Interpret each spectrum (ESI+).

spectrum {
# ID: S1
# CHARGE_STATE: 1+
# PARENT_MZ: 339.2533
81.070[401][C6H9+] 83.086[281][C6H11+] 91.054[249][C7H7+] 93.070[323][C7H9+] 95.049[500][C6H7O+]
95.086[373][C7H11+] 105.070[299][C8H9+] 107.086[486][C8H11+] 109.101[590][C8H13+] 133.101[999][C10H13+]
149.096[289][C10H13O+] 151.112[905][C10H15O+] 163.112[376][C11H15O+] 275.200[530][C18H27O2+]
}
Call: C20H35O4+; most likely C20H34O4 as [M+H]+. No structure assigned. Retention 327 s.

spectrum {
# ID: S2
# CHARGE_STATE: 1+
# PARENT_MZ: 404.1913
105.071[40][C8H9+] 121.066[48][C8H9O+] 136.063[39] 221.047[44] 243.066[36]
269.122[43][C10H21O8+] 287.132[59] 315.128[130] 319.168[36] 333.133[999][C18H21O6+]
334.136[288] 351.145[206][C18H23O7+] 352.158[33] 404.186[57]
}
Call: C18H30NO9+; most likely C18H26O9 as [M+NH4]+. No structure assigned. Retention 185 s.
Chance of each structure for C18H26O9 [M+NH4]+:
- O=C(O)CCC1(CCC(=O)O)CCCC(CCC(=O)O)(CCC(=O)O)C1=O: 17%
- O=C(O)CCC1(CCC(=O)O)CCCC2(CCC(=O)O)CCC(=O)OC12O: 5%
- O=C(O)CC(CCCC1=CCC(CCCC(CC(=O)O)C(=O)O)O1)C(=O)O: 5%
- O=C(O)CCC1(CCC(=O)O)CCCC(=O)C1(CCC(=O)O)CCC(=O)O: 4%
- something else: 69%

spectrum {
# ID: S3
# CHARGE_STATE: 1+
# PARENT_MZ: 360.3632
81.070[6] 91.054[406][C7H7+] 92.058[42] 119.086[55][C9H11+] 134.023[5]
161.134[6] 196.908[6] 233.153[6] 240.271[6] 252.174[5]
268.273[11] 268.300[251][C18H38N+] 269.303[59] 360.363[999][C25H46N+ (precursor)]
}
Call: [M]+ of C25H46N: Cetalkonium, CCCCCCCCCCCCCCCC[N+](C)(C)Cc1ccccc1, or an isomer much like it. Likely class: Benzene and substituted derivatives. Retention 369 s.
Chance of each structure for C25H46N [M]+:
- Cetalkonium, CCCCCCCCCCCCCCCC[N+](C)(C)Cc1ccccc1: 95%
- something else: 5%

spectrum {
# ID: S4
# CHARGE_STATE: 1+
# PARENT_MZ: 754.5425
81.070[394][C6H9+] 93.071[114] 95.086[339][C7H11+] 109.101[162][C8H13+] 121.103[141]
156.964[239] 169.026[167][C4H10O5P+] 184.073[796][C5H15NO4P+] 196.998[113] 325.212[269]
453.247[134] 475.220[276] 599.502[999][C39H67O4+] 600.507[253]
}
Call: Lipid: PC 34:4 (C42H76NO8P, [M+H]+). Only the total of carbons and double bonds is known. Retention 383 s.

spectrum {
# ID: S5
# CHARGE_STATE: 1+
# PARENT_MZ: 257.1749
81.070[995][C6H9+] 85.065[424][C5H9O+] 95.086[999][C7H11+] 97.066[209][C6H9O+] 119.087[195]
121.101[407][C9H13+] 140.069[330] 147.117[352][C11H15+] 163.041[248] 163.112[283][C11H15O+]
165.129[218] 191.107[254][C12H15O2+] 240.199[376] 257.175[921][C14H25O4+ (precursor)]
}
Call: Ion formula C14H25O4+; adduct and structure open. Retention 210 s.

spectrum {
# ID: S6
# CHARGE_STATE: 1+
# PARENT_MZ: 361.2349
95.087[7][C7H11+] 105.070[8][C8H9+] 119.086[51][C9H11+] 135.080[11][C9H11O+] 143.087[7]
157.102[12][C12H13+] 177.127[11][C12H17O+] 185.099[13] 213.091[15] 231.102[12]
240.268[10] 251.046[12] 292.164[10] 361.235[999][C20H34NaO4+ (precursor)]
}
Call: Ion formula C20H34NaO4+; adduct and structure open. Retention 332 s.

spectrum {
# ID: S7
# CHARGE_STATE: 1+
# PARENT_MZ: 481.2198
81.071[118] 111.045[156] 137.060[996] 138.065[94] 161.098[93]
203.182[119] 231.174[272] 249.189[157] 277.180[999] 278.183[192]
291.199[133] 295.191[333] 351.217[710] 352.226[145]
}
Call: Not annotated. Retention 213 s.

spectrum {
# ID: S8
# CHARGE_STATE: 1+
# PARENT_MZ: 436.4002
83.086[63][C6H11+] 85.101[999][C6H13+] 86.105[69] 89.060[653] 97.101[103][C7H13+]
99.118[95] 113.134[71] 117.091[300][C6H13O2+] 133.086[355] 195.123[201][C8H19O5+]
227.237[105][C15H31O+] 285.278[127] 419.375[210][C24H51O5+] 420.384[82]
}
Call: C24H54NO5+; most likely C24H50O5 as [M+NH4]+. No structure assigned. Likely class: Organooxygen compounds. Retention 357 s.
Chance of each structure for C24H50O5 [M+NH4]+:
- 2-[2-[2-(2-hexadecoxyethoxy)ethoxy]ethoxy]ethanol, CCCCCCCCCCCCCCCCOCCOCCOCCOCCO: 43%
- CCCCCCCCCCCCOCC(C)OCC(C)OCC(C)OCC(C)O: 8%
- CCCCCCCCCCCCCCCOCC(C)OCCOCCOCCO (in silico): 3%
- something else: 46%

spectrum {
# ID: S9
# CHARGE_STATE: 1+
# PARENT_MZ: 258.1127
79.054[22] 97.065[16] 103.054[17] 105.070[999][C8H9+] 106.073[102]
167.058[16] 230.118[65][C14H16NO2+] 231.121[15] 258.112[844][C15H16NO3+ (precursor)]
}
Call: Ion formula C15H16NO3+; adduct and structure open. Retention 186 s.

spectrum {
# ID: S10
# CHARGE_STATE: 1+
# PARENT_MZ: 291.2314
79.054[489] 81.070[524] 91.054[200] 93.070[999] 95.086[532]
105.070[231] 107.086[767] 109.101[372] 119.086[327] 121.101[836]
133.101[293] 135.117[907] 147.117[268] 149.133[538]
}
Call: No annotation. Retention 335 s.

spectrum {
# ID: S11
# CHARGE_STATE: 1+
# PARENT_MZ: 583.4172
81.070[510][C6H9+] 93.070[731][C7H9+] 95.086[585][C7H11+] 105.070[704][C8H9+] 107.086[740][C8H11+]
109.101[567][C8H13+] 119.086[919][C9H11+] 121.101[880][C9H13+] 131.085[513][C10H11+] 133.101[999][C10H13+]
135.117[503][C10H15+] 145.101[957][C11H13+] 157.101[612][C12H13+] 159.117[532][C12H15+]
}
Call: Level 3: related to the [M+H]+ ion of Astaxanthin, CC(C=CC=C(C)C=CC1C(C)C(=O)C(=O)CC1(C)C)=CC=CC=C(C)C=CC=C(C)C=CC1C(C)C(=O)C(=O)CC1(C)C, with +H2 -O (-13.9793 Da). (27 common, 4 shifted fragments) So [M+H]+ of C40H54O3. Treat the relationship as a lead only. Retention 335 s.

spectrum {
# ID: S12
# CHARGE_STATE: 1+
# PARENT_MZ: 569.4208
81.070[716][C6H9+] 83.086[573][C6H11+] 93.070[802][C7H9+] 95.086[693][C7H11+] 105.070[847][C8H9+]
107.086[792][C8H11+] 109.101[591][C8H13+] 119.086[913][C9H11+] 121.101[864][C9H13+] 133.101[830][C10H13+]
145.101[767][C11H13+] 147.117[562][C11H15+] 221.154[890][C14H21O2+] 275.200[999][C18H27O2+]
}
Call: Ion formula C36H57O5+; adduct and structure open. Retention 343 s.

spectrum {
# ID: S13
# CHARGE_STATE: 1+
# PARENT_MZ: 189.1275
91.054[586][C7H7+] 105.070[226][C8H9+] 105.963[239] 116.967[120] 129.070[303][C10H9+]
139.984[217] 143.086[184][C11H11+] 145.101[228][C11H13+] 148.089[114][C10H12O+•] 161.135[136]
167.979[317] 171.117[654][C13H15+] 172.122[114] 189.128[999][C13H17O+ (precursor)]
}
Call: Ion formula C13H17O+; adduct and structure open. Retention 256 s.

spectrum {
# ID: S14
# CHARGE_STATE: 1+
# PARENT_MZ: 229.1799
81.070[601][C6H9+] 95.086[935][C7H11+] 97.066[232][C6H9O+] 105.071[220][C8H9+] 107.087[228]
109.101[549][C8H13+] 119.086[386][C9H11+] 133.101[337][C10H13+] 135.117[295][C10H15+] 161.132[999][C12H17+]
164.059[335] 173.065[481] 179.143[638][C12H19O+] 199.098[459]
}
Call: C13H25O3+; most likely C13H24O3 as [M+H]+. No structure assigned. Retention 280 s.
Chance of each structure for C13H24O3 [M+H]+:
- methyl 11-oxododecanoate, COC(=O)CCCCCCCCCC(C)=O: 34%
- something else: 66%

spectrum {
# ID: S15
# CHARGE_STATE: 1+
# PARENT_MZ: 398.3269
88.112[28] 111.044[17] 166.122[21] 184.133[36] 198.149[43][C11H20NO2+]
254.211[319][C15H28NO2+] 255.215[55] 270.243[18] 272.222[999][C15H30NO3+] 273.225[208]
274.227[21] 380.316[82][C23H42NO3+] 381.319[19] 398.326[176][C23H44NO4+ (precursor)]
}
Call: Tentative composition C23H44NO4+. Retention 253 s.

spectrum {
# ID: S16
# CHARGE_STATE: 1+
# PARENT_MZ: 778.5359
81.070[44][C6H9+] 86.096[392][C5H12N+] 93.070[36] 95.086[56][C7H11+] 125.000[56]
146.982[798][C2H5NaO4P+] 184.073[999] 573.487[66] 574.491[35] 595.469[299]
596.473[139] 719.462[153][C39H69NaO8P+] 720.465[78] 778.539[124][C42H78NNaO8P+ (precursor)]
}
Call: Ion formula C42H78NNaO8P+; adduct and structure open. Likely class: Glycerophospholipids. Retention 333 s.

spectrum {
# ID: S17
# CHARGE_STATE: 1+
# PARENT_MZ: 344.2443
81.070[511][C6H9+] 97.066[288][C6H9O+] 97.102[266][C7H13+] 107.086[307][C8H11+] 109.101[317][C8H13+]
123.082[238] 125.096[336][C8H13O+] 145.065[638][C10H9O+] 163.114[273] 189.115[270][C12H15NO+•]
202.089[360] 273.185[311][C18H25O2+] 291.195[999][C18H27O3+] 326.174[346]
}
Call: Ion formula C18H34NO5+; adduct and structure open. Retention 234 s.

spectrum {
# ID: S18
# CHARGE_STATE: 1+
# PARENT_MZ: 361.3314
81.071[27] 83.086[36] 85.101[999][C6H13+] 86.105[64] 89.060[45]
91.054[49][C7H7+] 97.101[63][C7H13+] 99.117[72][C7H15+] 111.118[38] 113.133[61][C8H17+]
117.091[125][C6H13O2+] 119.086[118][C9H11+] 121.103[27] 251.051[28]
}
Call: C21H45O4+; most likely C21H44O4 as [M+H]+. No structure assigned. Retention 351 s.
Chance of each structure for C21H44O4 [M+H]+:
- 2-[2-(2-pentadecoxyethoxy)ethoxy]ethanol, CCCCCCCCCCCCCCCOCCOCCOCCO: 16%
- 1-[1-(1-dodecoxypropan-2-yloxy)propan-2-yloxy]propan-2-ol, CCCCCCCCCCCCOCC(C)OCC(C)OCC(C)O: 3%
- something else: 81%

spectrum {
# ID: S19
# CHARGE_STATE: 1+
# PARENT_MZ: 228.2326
95.050[63] 109.101[999][C8H13+] 110.105[71] 119.087[51] 123.117[137][C9H15+]
127.112[490][C8H15O+] 133.101[46] 137.096[126] 151.112[46] 161.096[114]
173.117[121] 179.107[169] 197.117[131] 228.232[302][C14H30NO+ (precursor)]
}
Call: Ion formula C14H30NO+; adduct and structure open. Retention 198 s.

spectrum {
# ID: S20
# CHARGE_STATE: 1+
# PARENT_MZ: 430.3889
86.060[77][C4H8NO+] 87.081[718][C5H11O+] 88.076[313][C4H10NO+] 119.085[79][C9H11+] 142.123[180][C8H16NO+]
169.026[128] 174.149[198][C9H20NO2+] 282.279[92][C18H36NO+] 300.289[99][C18H38NO2+] 326.305[97][C20H40NO2+]
344.316[109][C20H42NO3+] 398.363[206][C24H48NO3+] 399.366[79] 430.389[999][C25H52NO4+ (precursor)]
}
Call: Tentative composition C25H52NO4+. Retention 331 s.

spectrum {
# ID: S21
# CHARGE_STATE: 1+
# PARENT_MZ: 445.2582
81.070[736][C6H9+] 83.049[572][C5H7O+] 93.070[510][C7H9+] 95.086[381][C7H11+] 107.049[495][C7H7O+]
135.117[430][C10H15+] 149.132[352][C11H17+] 153.055[999][C8H9O3+] 159.117[490][C12H15+] 177.127[534][C12H17O+]
187.112[351][C13H15O+] 189.091[391][C12H13O2+] 207.101[395][C12H15O3+] 413.232[427][C25H33O5+]
}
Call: Ion formula C26H37O6+; adduct and structure open. Retention 315 s.

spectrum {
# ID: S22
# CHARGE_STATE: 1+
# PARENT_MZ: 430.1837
90.977[30] 105.070[14][C8H9+] 107.087[8][C8H11+] 119.086[59][C9H11+] 133.065[118][C9H9O+]
135.082[28] 158.965[13] 226.954[10] 265.143[12][C15H21O4+] 349.173[11]
363.219[28] 385.157[14] 414.190[9] 430.184[999][C21H29NNaO7+ (precursor)]
}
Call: Ion formula C21H29NNaO7+; adduct and structure open. This ion alone may not settle the call. Retention 279 s.

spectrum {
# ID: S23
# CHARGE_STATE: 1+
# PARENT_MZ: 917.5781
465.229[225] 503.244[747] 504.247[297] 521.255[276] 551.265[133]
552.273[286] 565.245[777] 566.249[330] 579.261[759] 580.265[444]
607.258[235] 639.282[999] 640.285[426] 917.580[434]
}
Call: Not annotated. Retention 377 s.

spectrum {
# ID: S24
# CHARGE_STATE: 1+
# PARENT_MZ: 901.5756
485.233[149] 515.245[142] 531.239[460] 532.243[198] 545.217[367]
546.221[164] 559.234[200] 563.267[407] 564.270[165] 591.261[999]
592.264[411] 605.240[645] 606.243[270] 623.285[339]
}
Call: Unknown. Retention 360 s.

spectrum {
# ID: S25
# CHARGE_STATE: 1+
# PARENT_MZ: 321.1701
81.070[133][C6H9+] 133.065[258][C9H9O+] 153.055[557][C8H9O3+] 161.060[543][C10H9O2+] 163.076[156][C10H11O2+]
175.075[332][C11H11O2+] 179.070[999][C10H11O3+] 187.075[326][C12H11O2+] 189.091[132][C12H13O2+] 267.142[140]
285.148[152][C18H21O3+] 303.159[555][C18H23O4+] 304.162[144] 321.174[184]
}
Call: C18H25O5+; most likely C18H24O5 as [M+H]+. No structure assigned. Retention 247 s.

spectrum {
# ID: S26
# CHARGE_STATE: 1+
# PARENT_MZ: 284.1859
81.071[117][C6H9+] 93.070[68][C7H9+] 95.086[108][C7H11+] 105.071[118][C8H9+] 109.102[71][C8H13+]
121.065[112][C8H9O+] 197.014[171] 206.156[74] 234.152[76] 252.159[549][C14H22NO3+]
253.166[105] 266.175[999][C15H24NO3+] 267.183[208][C15H25NO3+•] 284.186[983][C15H26NO4+ (precursor)]
}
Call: Ion formula C15H26NO4+; adduct and structure open. Retention 193 s.

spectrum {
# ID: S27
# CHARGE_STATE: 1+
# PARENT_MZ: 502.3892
97.066[88] 98.097[29] 122.061[45] 124.076[212][C7H10NO+] 136.076[435][C8H10NO+]
137.080[43] 140.073[123] 194.156[40] 204.142[125] 222.149[999][C13H20NO2+]
223.156[152][C13H21NO2+•] 224.169[30] 484.378[340][C31H50NO3+] 485.383[179]
}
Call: Ion formula C31H52NO4+; adduct and structure open. Likely class: Fatty Acyls. Retention 358 s.

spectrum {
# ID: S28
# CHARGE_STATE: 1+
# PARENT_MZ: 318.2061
79.055[40][C6H7+] 81.071[50][C6H9+] 94.065[61][C6H8N+] 96.081[123][C6H10N+] 112.076[62][C6H10NO+]
120.082[59] 136.076[202][C8H10NO+] 148.076[112][C9H10NO+] 163.114[82] 272.205[51]
282.189[45] 300.195[632][C19H26NO2+] 301.199[156] 318.206[999][C19H28NO3+ (precursor)]
}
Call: Ion formula C19H28NO3+; adduct and structure open. Retention 246 s.

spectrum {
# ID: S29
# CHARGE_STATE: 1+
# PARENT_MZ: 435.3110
81.070[720][C6H9+] 93.070[600][C7H9+] 95.086[732][C7H11+] 105.070[764][C8H9+] 109.065[607][C7H9O+]
109.101[992][C8H13+] 119.086[965][C9H11+] 131.086[815][C10H11+] 143.086[633][C11H11+] 145.101[859][C11H13+]
157.101[545][C12H13+] 159.083[534] 353.248[708][C24H33O2+] 403.284[999][C25H39O4+]
}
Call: Tentative composition C26H43O5+. Retention 341 s.
Chance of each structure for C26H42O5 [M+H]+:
- 1alpha,24,25-trihydroxy-22-oxavitamin D3, C=C1C(=CC=C2CCCC3(C)C2CCC3C(C)OCC(O)C(C)(C)O)CC(O)CC1O: 9%
- C=C1C(=CC=C2CCCC3(C)C2CCC3C(C)OCCC(C)(O)CO)CC(O)CC1O: 4%
- something else: 87%

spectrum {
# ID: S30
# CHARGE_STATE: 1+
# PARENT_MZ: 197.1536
81.070[565][C6H9+] 83.086[241][C6H11+] 95.086[814][C7H11+] 105.070[254][C8H9+] 119.085[442][C9H11+]
121.101[194][C9H13+] 133.101[308][C10H13+] 135.117[290][C10H15+] 137.132[335][C10H17+] 140.071[624]
150.063[478] 159.067[465] 161.132[999][C12H17+] 179.143[584][C12H19O+]
}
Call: Ion formula C12H21O2+; adduct and structure open. Retention 228 s.

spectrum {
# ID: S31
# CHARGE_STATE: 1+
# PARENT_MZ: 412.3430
88.112[39] 166.123[29] 184.133[39] 198.149[37] 198.185[156][C12H24NO+]
199.189[24] 212.165[19] 254.211[191][C15H28NO2+] 255.215[28] 268.227[59][C16H30NO2+]
286.237[999][C16H32NO3+] 287.240[207] 394.332[33] 412.343[158][C24H46NO4+ (precursor)]
}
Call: Tentative composition C24H46NO4+. Retention 285 s.

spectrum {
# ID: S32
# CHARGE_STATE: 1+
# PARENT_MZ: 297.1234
79.054[24] 103.054[21] 105.070[999][C8H9+] 106.073[94] 132.081[96][C9H10N+]
138.055[35] 166.050[110][C8H8NO3+] 194.027[25] 232.928[53] 250.938[33]
252.102[24] 269.128[90][C16H17N2O2+] 270.132[19] 297.123[621][C17H17N2O3+ (precursor)]
}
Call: Tentative composition C17H17N2O3+. Retention 205 s.
Chance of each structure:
- CCc1cc(=O)oc2nc(CCc3ccccc3)[nH]c(=O)c12 as [M+H]+: 5%
- COc1cc2c(cc1O)N=CC1CC3C=CC=CC3N1C2=O as [M+H]+: 4%
- O=C(O)C1=CC(=CC=NCCc2ccccc2)CC(C(=O)O)N1 as [M+H-H2O]+: 4%
- something else: 87%

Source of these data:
Source: Zea mays with Bacillus subtilis
MS platform: Q-Exactive
Preparation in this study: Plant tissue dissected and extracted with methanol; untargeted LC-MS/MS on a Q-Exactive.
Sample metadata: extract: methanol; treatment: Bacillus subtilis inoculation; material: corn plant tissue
Dataset: Corn-Bacillus Interaction V
Accession: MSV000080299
